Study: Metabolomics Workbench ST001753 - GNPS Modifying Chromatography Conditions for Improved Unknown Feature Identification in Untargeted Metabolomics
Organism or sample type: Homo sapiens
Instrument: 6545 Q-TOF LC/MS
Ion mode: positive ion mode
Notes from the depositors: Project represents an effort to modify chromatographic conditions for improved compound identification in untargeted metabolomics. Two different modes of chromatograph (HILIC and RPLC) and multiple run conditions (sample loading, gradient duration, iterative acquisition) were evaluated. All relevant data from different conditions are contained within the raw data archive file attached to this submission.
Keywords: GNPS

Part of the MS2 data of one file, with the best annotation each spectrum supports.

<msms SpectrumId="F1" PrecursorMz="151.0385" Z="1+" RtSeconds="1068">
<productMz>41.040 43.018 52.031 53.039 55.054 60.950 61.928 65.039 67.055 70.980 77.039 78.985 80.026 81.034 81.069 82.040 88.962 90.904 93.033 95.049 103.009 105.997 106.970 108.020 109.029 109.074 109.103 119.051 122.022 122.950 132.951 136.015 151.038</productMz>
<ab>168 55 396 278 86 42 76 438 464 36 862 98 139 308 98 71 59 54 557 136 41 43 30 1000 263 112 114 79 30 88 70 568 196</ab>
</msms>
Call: Composition C8H7O3+; not identified further. Confidence 1.00.
Assigned peaks: 43.018 = C2H3O+; 53.039 = C4H5+ (loss of C4H2O3); 65.039 = C5H5+ (loss of C3H2O3); 67.055 = C5H7+ (loss of C3O3); 77.039 = C6H5+ (loss of C2H2O3); 80.026 = C5H4O+•; 81.034 = C5H5O+ (loss of C3H2O2); 93.033 = C6H5O+ (loss of C2H2O2); 95.049 = C6H7O+ (loss of C2O2); 108.020 = C6H4O2+•; 109.029 = C6H5O2+ (loss of C2H2O); 136.015 = C7H4O3+•; 151.038 = C8H7O3+ (precursor)

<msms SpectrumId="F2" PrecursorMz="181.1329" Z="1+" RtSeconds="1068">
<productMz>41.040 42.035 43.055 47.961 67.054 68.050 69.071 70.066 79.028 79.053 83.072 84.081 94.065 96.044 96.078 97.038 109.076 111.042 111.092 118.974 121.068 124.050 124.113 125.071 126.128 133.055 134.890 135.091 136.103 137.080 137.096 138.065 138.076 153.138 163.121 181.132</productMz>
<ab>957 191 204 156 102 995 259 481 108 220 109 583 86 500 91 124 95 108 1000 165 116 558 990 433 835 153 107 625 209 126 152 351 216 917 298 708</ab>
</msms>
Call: Best ion formula, uncertain: C10H17N2O+. May be an in-source fragment. Confidence 0.71.
Assigned peaks: 41.040 = C3H5+; 43.055 = C3H7+; 67.054 = C5H7+; 68.050 = C4H6N+; 69.071 = C5H9+; 70.066 = C4H8N+; 79.028 = C4H3N2+; 79.053 = C6H7+; 84.081 = C5H10N+ (loss of C5H7NO); 94.065 = C6H8N+ (loss of C4H9NO); 96.044 = C5H6NO+ (loss of C5H11N); 109.076 = C6H9N2+ (loss of C4H8O); 111.092 = C6H11N2+ (loss of C4H6O); 124.113 = C8H14N+ (loss of C2H3NO); 125.071 = C6H9N2O+ (loss of C4H8); 126.128 = C8H16N+ (loss of C2HNO); 135.091 = C8H11N2+ (loss of C2H6O); 153.138 = C9H17N2+ (loss of CO); 181.132 = C10H17N2O+ (precursor)

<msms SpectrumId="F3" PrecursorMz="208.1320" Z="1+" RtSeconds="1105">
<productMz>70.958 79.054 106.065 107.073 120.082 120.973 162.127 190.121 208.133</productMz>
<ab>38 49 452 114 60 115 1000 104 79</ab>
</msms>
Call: Composition C12H18NO2+; not identified further. Confidence 1.00.
Assigned peaks: 79.054 = C6H7+; 106.065 = C7H8N+; 107.073 = C7H9N+•; 120.082 = C8H10N+ (loss of C4H8O2); 162.127 = C11H16N+ (loss of CH2O2); 190.121 = C12H16NO+ (loss of H2O); 208.133 = C12H18NO2+ (precursor)

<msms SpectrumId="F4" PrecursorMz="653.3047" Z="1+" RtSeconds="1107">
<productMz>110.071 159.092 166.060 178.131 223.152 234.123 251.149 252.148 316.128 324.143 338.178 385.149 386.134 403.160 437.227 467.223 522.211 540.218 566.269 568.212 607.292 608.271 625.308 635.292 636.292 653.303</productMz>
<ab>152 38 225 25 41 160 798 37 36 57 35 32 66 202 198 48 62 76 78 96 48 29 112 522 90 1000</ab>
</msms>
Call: C31H41N8O8+; most likely C31H40N8O8 as [M+H]+. No structure assigned. Class: Carboxylic acids and derivatives. Confidence 0.98.
Assigned peaks: 110.071 = C5H8N3+; 159.092 = C10H11N2+; 166.060 = C7H8N3O2+; 234.123 = C12H16N3O2+; 252.148 = C16H18N3+; 467.223 = C20H31N6O7+; 540.218 = C25H30N7O7+; 566.269 = C28H36N7O6+ (loss of C3H5NO2); 568.212 = C26H30N7O8+ (loss of C5H11N); 625.308 = C30H41N8O7+ (loss of CO); 635.292 = C31H39N8O7+ (loss of H2O); 653.303 = C31H41N8O8+ (precursor)
Structure candidates for C31H40N8O8 [M+H]+, most likely first: CCC(C)C1NC(=O)C(Cc2cnc[nH]2)NC(=O)C(Cc2c[nH]c3ccccc23)NC(=O)C(CCC(=O)O)NC(=O)C(CO)NC1=O (in silico) (11%); CC(C)CC1NC(=O)C(Cc2cnc[nH]2)NC(=O)C(Cc2c[nH]c3ccccc23)NC(=O)C(CCC(=O)O)NC(=O)C(CO)NC1=O (in silico) (5%); something else (84%)

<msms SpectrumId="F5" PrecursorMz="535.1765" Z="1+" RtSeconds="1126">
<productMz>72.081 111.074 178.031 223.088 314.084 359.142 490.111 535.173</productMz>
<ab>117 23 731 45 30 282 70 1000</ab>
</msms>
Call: C25H31N2O9S+; most likely C25H30N2O9S as [M+H]+. No structure assigned. Confidence 0.93.
Assigned peaks: 72.081 = C4H10N+; 178.031 = C9H8NOS+; 223.088 = C11H15N2OS+; 359.142 = C19H23N2O3S+; 535.173 = C25H31N2O9S+ (precursor)
Structure candidates for C25H30N2O9S [M+H]+, most likely first: CN(C)CCN1C(=O)C(OC2OC(C(=O)O)C(O)C(O)C2O)C(c2ccc(O)cc2)Sc2ccccc21 (in silico) (16%); something else (84%)

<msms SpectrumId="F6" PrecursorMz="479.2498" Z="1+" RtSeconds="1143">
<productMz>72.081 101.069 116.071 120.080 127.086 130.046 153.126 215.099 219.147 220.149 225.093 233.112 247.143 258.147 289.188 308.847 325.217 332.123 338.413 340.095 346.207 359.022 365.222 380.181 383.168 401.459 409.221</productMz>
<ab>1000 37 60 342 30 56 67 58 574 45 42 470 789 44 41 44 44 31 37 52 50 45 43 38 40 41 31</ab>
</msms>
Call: C23H35N4O7+; most likely C23H34N4O7 as [M+H]+. No structure assigned. Confidence 0.96.
Assigned peaks: 72.081 = C4H10N+; 116.071 = C5H10NO2+; 120.080 = C8H10N+; 215.099 = C4H15N4O6+; 219.147 = C13H19N2O+; 233.112 = C9H17N2O5+; 247.143 = C14H19N2O2+; 289.188 = C12H25N4O4+
Structure candidates for C23H34N4O7 [M+H]+, most likely first: CC(C)C(N)C(=O)NC(Cc1ccccc1)C(=O)NC(C(=O)NC(CC(=O)O)C(=O)O)C(C)C (in silico) (14%); something else (86%)

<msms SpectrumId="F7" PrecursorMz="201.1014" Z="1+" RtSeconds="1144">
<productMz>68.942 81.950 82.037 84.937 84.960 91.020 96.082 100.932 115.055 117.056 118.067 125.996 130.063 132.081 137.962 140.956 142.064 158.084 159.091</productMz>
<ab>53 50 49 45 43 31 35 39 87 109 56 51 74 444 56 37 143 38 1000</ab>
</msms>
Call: Composition C12H13N2O+; not identified further. Confidence 0.99.
Assigned peaks: 115.055 = C9H7+ (loss of C3H6N2O); 117.056 = C8H7N+•; 132.081 = C9H10N+ (loss of C3H3NO); 142.064 = C10H8N+ (loss of C2H5NO); 159.091 = C10H11N2+ (loss of C2H2O)

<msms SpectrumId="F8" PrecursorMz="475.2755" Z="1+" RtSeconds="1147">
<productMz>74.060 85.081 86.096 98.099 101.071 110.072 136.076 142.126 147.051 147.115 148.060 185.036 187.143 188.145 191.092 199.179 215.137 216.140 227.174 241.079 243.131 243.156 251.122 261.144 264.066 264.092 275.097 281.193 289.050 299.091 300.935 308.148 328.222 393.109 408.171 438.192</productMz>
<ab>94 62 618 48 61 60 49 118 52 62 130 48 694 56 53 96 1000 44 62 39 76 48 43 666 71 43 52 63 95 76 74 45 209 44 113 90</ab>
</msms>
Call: Composition C21H39N4O8+; not identified further. Confidence 0.92.
Assigned peaks: 74.060 = C3H8NO+; 86.096 = C5H12N+; 101.071 = C4H9N2O+; 110.072 = C5H8N3+; 136.076 = C8H10NO+; 148.060 = C5H10NO4+; 187.143 = C9H19N2O2+; 199.179 = C11H23N2O+; 215.137 = C10H19N2O3+; 227.174 = C12H23N2O2+; 243.131 = C6H19N4O6+; 251.122 = C9H19N2O6+; 261.144 = C11H21N2O5+; 275.097 = C9H15N4O6+; 328.222 = C16H30N3O4+
Structure candidates for C21H38N4O8 [M+H]+, most likely first: CCC(C)C(N)C(=O)NC(CC(C)C)C(=O)NC(C(=O)NC(CCC(=O)O)C(=O)O)C(C)O (15%); CCC(C)C(NC(=O)C(N)C(C)O)C(=O)NC(C(=O)NC(CCC(=O)O)C(=O)O)C(C)CC (in silico) (3%); something else (82%)

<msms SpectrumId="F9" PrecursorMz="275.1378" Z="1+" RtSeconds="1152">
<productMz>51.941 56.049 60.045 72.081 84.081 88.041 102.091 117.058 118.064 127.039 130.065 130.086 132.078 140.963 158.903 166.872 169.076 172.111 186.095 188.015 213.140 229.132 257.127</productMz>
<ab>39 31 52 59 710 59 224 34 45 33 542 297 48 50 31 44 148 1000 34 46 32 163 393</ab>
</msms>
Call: C15H19N2O3+; most likely C15H18N2O3 as [M+H]+. No structure assigned. Confidence 0.95.
Assigned peaks: 60.045 = C2H6NO+; 72.081 = C4H10N+; 84.081 = C5H10N+; 102.091 = C5H12NO+; 118.064 = C8H8N+; 130.065 = C9H8N+; 130.086 = C6H12NO2+; 169.076 = C11H9N2+; 172.111 = C12H14N+; 229.132 = C14H17N2O+ (loss of CH2O2); 257.127 = C15H17N2O2+ (loss of H2O)

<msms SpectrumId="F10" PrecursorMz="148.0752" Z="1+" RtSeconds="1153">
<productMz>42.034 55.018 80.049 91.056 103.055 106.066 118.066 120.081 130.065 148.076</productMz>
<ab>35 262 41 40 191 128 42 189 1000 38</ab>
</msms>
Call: C9H10NO+; most likely C9H9NO as [M+H]+. No structure assigned. Confidence 0.73.
Assigned peaks: 55.018 = C3H3O+ (loss of C6H7N); 80.049 = C5H6N+ (loss of C4H4O); 103.055 = C8H7+ (loss of CH3NO); 106.066 = C7H8N+ (loss of C2H2O); 118.066 = C8H8N+ (loss of CH2O); 120.081 = C8H10N+ (loss of CO); 130.065 = C9H8N+ (loss of H2O); 148.076 = C9H10NO+ (precursor)

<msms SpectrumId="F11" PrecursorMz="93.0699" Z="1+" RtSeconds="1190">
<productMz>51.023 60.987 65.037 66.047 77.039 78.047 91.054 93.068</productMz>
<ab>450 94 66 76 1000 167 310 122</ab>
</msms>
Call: Composition C7H9+; not identified further. Confidence 1.00.
Assigned peaks: 51.023 = C4H3+ (loss of C3H6); 77.039 = C6H5+ (loss of CH4); 78.047 = C6H6+•; 93.068 = C7H9+ (precursor)

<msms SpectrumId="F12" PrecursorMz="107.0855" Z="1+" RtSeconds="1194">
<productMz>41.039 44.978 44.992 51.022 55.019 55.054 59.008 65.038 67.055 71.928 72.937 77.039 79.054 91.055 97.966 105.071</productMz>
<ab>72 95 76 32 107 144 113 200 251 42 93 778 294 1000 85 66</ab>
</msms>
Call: Composition C8H11+; not identified further. Confidence 1.00.
Assigned peaks: 41.039 = C3H5+ (loss of C5H6); 55.054 = C4H7+ (loss of C4H4); 65.038 = C5H5+ (loss of C3H6); 67.055 = C5H7+ (loss of C3H4); 77.039 = C6H5+ (loss of C2H6); 79.054 = C6H7+ (loss of C2H4); 91.055 = C7H7+ (loss of CH4)

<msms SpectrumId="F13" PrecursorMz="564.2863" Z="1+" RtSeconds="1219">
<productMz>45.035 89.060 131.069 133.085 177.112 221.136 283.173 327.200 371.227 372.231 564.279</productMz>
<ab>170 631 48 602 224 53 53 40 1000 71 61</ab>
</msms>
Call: C22H46NO15+; most likely C22H42O15 as [M+NH4]+. No structure assigned. Confidence 0.97.
Assigned peaks: 45.035 = C2H5O+; 89.060 = C4H9O2+; 131.069 = C6H11O3+; 133.085 = C6H13O3+; 177.112 = C8H17O4+; 221.136 = C10H21O5+; 283.173 = C12H27O7+; 371.227 = C16H35O9+; 564.279 = C22H46NO15+ (precursor)
Structure candidates for C22H42O15 [M+NH4]+, most likely first: O=C(O)C1OC(OCCOCCOCCOCCOCCOCCOCCOCCO)C(O)C(O)C1O (in silico) (16%); something else (84%)

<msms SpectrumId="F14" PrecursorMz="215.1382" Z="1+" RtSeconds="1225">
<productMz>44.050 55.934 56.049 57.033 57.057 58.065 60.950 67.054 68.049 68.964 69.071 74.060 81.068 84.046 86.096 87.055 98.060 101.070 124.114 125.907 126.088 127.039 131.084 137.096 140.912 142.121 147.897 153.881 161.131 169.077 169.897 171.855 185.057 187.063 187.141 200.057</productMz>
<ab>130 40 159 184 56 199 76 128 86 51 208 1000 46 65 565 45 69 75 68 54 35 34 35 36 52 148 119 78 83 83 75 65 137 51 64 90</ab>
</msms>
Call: Composition C10H19N2O3+; not identified further. Class: Carboxylic acids and derivatives. Confidence 0.91.
Assigned peaks: 44.050 = C2H6N+; 56.049 = C3H6N+; 57.033 = C3H5O+; 58.065 = C3H8N+; 67.054 = C5H7+; 68.049 = C4H6N+; 69.071 = C5H9+; 74.060 = C3H8NO+; 86.096 = C5H12N+; 87.055 = C3H7N2O+; 98.060 = C5H8NO+; 101.070 = C4H9N2O+; 142.121 = C8H16NO+ (loss of C2H3NO2)
Structure candidates, most likely first: Thr-Ile, CCC(C)C(NC(=O)C(N)C(C)O)C(=O)O as [M+H-H2O]+ (7%); CC(C)CC1NC(=O)C(C(C)O)NC1=O as [M+H]+ (4%); something else (89%)

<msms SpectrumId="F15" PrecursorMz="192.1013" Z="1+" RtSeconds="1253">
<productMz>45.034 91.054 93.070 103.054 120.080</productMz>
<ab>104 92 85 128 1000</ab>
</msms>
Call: Composition C11H14NO2+; not identified further. Confidence 0.90.
Assigned peaks: 45.034 = C2H5O+; 91.054 = C7H7+; 93.070 = C7H9+ (loss of C4H5NO2); 103.054 = C8H7+ (loss of C3H7NO2); 120.080 = C8H10N+ (loss of C3H4O2)

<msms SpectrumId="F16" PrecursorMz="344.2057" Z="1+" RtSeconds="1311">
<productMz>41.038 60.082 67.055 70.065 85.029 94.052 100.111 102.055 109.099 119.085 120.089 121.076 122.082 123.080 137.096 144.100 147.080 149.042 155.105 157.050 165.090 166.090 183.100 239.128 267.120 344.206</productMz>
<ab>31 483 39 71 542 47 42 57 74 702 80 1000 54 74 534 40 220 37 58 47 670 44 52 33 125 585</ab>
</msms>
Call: acylcarnitine; CAR 10:2;O2; C17H29NO6; [M+H]+.
Assigned peaks: 60.082 = C3H10N+; 70.065 = C4H8N+; 85.029 = C4H5O2+; 100.111 = C6H14N+; 102.055 = C4H8NO2+; 119.085 = C9H11+; 137.096 = C9H13O+; 147.080 = C10H11O+; 157.050 = C7H9O4+; 165.090 = C10H13O2+; 183.100 = C10H15O3+; 344.206 = C17H30NO6+ (precursor)

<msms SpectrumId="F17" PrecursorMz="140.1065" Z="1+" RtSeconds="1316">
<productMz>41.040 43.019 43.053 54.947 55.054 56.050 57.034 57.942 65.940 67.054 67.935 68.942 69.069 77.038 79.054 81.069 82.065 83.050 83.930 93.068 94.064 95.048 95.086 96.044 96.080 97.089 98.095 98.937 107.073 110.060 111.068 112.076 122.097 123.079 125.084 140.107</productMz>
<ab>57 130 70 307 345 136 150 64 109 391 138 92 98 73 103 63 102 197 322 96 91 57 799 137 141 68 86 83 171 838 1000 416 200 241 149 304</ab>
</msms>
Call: Composition C8H14NO+; not identified further. Confidence 0.99.
Assigned peaks: 55.054 = C4H7+ (loss of C4H7NO); 56.050 = C3H6N+ (loss of C5H8O); 57.034 = C3H5O+ (loss of C5H9N); 67.054 = C5H7+ (loss of C3H7NO); 69.069 = C5H9+ (loss of C3H5NO); 77.038 = C6H5+ (loss of C2H9NO); 79.054 = C6H7+ (loss of C2H7NO); 81.069 = C6H9+ (loss of C2H5NO); 82.065 = C5H8N+ (loss of C3H6O); 83.050 = C5H7O+ (loss of C3H7N); 93.068 = C7H9+ (loss of CH5NO); 94.064 = C6H8N+ (loss of C2H6O); 95.086 = C7H11+ (loss of CH3NO); 96.044 = C5H6NO+ (loss of C3H8); 96.080 = C6H10N+ (loss of C2H4O); 98.095 = C6H12N+ (loss of C2H2O); 107.073 = C7H9N+•; 110.060 = C6H8NO+ (loss of C2H6); 112.076 = C6H10NO+ (loss of C2H4); 122.097 = C8H12N+ (loss of H2O); 123.079 = C8H11O+ (loss of NH3); 140.107 = C8H14NO+ (precursor)

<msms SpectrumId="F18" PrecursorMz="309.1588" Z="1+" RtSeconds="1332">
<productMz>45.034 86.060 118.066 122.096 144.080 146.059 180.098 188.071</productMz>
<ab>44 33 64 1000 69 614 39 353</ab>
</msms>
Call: Composition C19H21N2O2+; not identified further. Confidence 0.99.
Assigned peaks: 45.034 = C2H5O+; 122.096 = C8H12N+; 144.080 = C10H10N+; 146.059 = C9H8NO+; 188.071 = C11H10NO2+
